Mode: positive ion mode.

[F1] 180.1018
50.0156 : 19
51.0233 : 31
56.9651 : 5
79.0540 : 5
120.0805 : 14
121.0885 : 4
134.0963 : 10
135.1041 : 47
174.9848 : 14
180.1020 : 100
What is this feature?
Composition C10H14NO2+; not identified further. Eluted at 2.0 min.
Structure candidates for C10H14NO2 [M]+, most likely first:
2-(2,4,6-trimethylpyridin-1-ium-1-yl)acetic acid, Cc1cc(C)[n+](CC(=O)O)c(C)c1: 0.39
none of these: 0.61
Fragment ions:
50.0156: C4H2+•
51.0233: C4H3+
79.0540: C6H7+
120.0805: C8H10N+
134.0963: C9H12N+
135.1041: C9H13N+•
180.1020: precursor

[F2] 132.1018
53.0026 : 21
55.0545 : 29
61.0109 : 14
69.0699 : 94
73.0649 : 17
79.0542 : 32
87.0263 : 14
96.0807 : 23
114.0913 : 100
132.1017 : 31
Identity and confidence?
C6H13NO2, [M+H]+: Aminocaproic acid or an isomer (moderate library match). C(CCCCN)C(=O)O. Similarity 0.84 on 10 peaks. Eluted at 1.7 min.
Fragment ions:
55.0545: C4H7+
69.0699: C5H9+
73.0649: C4H9O+
79.0542: C6H7+
96.0807: C6H10N+
114.0913: C6H12NO+
132.1017: precursor

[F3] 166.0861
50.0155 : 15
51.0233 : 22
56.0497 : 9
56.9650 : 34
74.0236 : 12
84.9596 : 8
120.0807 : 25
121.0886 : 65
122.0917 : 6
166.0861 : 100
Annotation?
Likely formula C9H11NO2 ([M+H]+, ion C9H12NO2+). Class: Pyridines and derivatives. Eluted at 1.7 min.
Fragment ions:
50.0155: C4H2+•
51.0233: C4H3+
56.0497: C3H6N+
74.0236: C2H4NO2+
120.0807: C8H10N+
121.0886: C8H11N+•
166.0861: precursor

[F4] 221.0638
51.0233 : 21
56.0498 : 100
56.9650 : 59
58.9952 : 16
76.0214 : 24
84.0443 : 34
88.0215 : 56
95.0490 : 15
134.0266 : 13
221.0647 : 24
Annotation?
Likely formula C7H10N4O3 ([M+Na]+, ion C7H10N4NaO3+). This ion alone may not settle the call. Eluted at 1.6 min.
Fragment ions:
51.0233: C4H3+
56.0498: C3H6N+
84.0443: C4H6NO+
221.0647: precursor

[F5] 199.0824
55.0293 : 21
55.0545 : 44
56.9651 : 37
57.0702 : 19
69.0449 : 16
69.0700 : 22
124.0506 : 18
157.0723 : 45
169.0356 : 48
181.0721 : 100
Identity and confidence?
Likely formula C7H10N4O3 ([M+H]+, ion C7H11N4O3+). Eluted at 1.7 min.
Structure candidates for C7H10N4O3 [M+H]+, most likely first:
5-Acetylamino-6-amino-3-methyluracil, CC(=O)Nc1c(N)[nH]c(=O)n(C)c1=O: 0.22
6-amino-5[N-methylformylamino]-1-methyluracil, CC(=O)Nc1c(O)nc(=O)n(C)c1N: 0.05
none of these: 0.73
Fragment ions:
55.0293: C2H3N2+
55.0545: C4H7+
57.0702: C4H9+
69.0449: C3H5N2+
69.0700: C5H9+
124.0506: C5H6N3O+
157.0723: C5H9N4O2+
169.0356: C5H5N4O3+
181.0721: C7H9N4O2+

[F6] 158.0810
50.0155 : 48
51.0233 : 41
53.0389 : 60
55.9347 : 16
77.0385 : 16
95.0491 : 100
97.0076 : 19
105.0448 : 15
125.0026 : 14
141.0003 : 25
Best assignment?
Composition C7H12NO3+; not identified further. Eluted at 2.8 min.
Fragment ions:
50.0155: C4H2+•
51.0233: C4H3+
53.0389: C4H5+
77.0385: C6H5+
95.0491: C6H7O+

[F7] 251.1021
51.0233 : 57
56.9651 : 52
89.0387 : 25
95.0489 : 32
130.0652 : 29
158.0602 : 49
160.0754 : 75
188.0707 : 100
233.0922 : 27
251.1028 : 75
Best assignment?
Likely formula C12H14N2O4 ([M+H]+, ion C12H15N2O4+). Eluted at 1.9 min.
Structure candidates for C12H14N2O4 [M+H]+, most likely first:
NC(CC12OCOC1Nc1ccccc12)C(=O)O: 0.25
NC(CC1(CO)C(=O)Nc2ccccc21)C(=O)O (in silico): 0.03
none of these: 0.72
Fragment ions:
51.0233: C4H3+
89.0387: C7H5+
95.0489: C6H7O+
130.0652: C9H8N+
158.0602: C10H8NO+
160.0754: C10H10NO+
188.0707: C11H10NO2+
233.0922: C12H13N2O3+
251.1028: precursor

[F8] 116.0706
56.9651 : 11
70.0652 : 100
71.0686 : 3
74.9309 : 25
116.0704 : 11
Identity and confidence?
Composition C5H10NO2+; not identified further. May be an in-source fragment. Eluted at 1.1 min.
Fragment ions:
70.0652: C4H8N+
116.0704: precursor

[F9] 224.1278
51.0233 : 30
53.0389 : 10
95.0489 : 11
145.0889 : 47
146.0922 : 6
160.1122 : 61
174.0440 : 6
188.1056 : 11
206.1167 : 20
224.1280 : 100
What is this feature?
Composition C12H18NO3+; not identified further. Eluted at 3.4 min.
Fragment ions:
51.0233: C4H3+
53.0389: C4H5+
95.0489: C6H7O+
145.0889: C10H11N+•
160.1122: C11H14N+
206.1167: C12H16NO2+
224.1280: precursor

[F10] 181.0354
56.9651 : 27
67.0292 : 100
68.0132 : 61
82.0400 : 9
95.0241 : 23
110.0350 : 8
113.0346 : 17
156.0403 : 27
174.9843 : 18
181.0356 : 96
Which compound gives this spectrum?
Likely formula C6H4N4O3 ([M+H]+, ion C6H5N4O3+). Eluted at 1.8 min.
Structure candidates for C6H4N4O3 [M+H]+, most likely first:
Violapterin, Oc1cnc2c(O)nc(O)nc2n1: 0.24
O=c1cnc2[nH]c(=O)[nH]c(=O)c2[nH]1: 0.06
3-methylpurine-2,6,8-trione, Cn1c(=O)[nH]c(=O)c2c1=NC(=O)N=2: 0.03
none of these: 0.67
Fragment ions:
67.0292: C3H3N2+
68.0132: C3H2NO+
82.0400: C3H4N3+
95.0241: C4H3N2O+
110.0350: C4H4N3O+
113.0346: C4H5N2O2+
181.0356: precursor

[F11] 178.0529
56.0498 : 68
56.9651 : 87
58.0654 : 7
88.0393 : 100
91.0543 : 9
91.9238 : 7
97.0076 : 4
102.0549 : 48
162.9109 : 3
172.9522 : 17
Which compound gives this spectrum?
Composition C6H12NO3S+; not identified further. Eluted at 1.6 min.
Structure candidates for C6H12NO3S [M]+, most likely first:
C[S+](C=O)CCC(N)C(=O)O (in silico): 0.16
none of these: 0.84
Fragment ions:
56.0498: C3H6N+
58.0654: C3H8N+
88.0393: C3H6NO2+
102.0549: C4H8NO2+

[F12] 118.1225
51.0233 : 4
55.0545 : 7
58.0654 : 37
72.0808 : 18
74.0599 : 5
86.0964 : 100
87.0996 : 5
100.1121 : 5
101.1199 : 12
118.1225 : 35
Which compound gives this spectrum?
Composition C6H16NO+; not identified further. Eluted at 1.9 min.
Structure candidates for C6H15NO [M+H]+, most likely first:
N,N-diethylethanamine oxide, CC[N+]([O-])(CC)CC: 0.10
none of these: 0.90
Fragment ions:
55.0545: C4H7+
58.0654: C3H8N+
72.0808: C4H10N+
74.0599: C3H8NO+
86.0964: C5H12N+
100.1121: C6H14N+
118.1225: precursor

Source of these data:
Organism or sample type: Homo sapiens
Instrument: Q Exactive
Clinical group: first episode psychosis
Material: plasma
Title: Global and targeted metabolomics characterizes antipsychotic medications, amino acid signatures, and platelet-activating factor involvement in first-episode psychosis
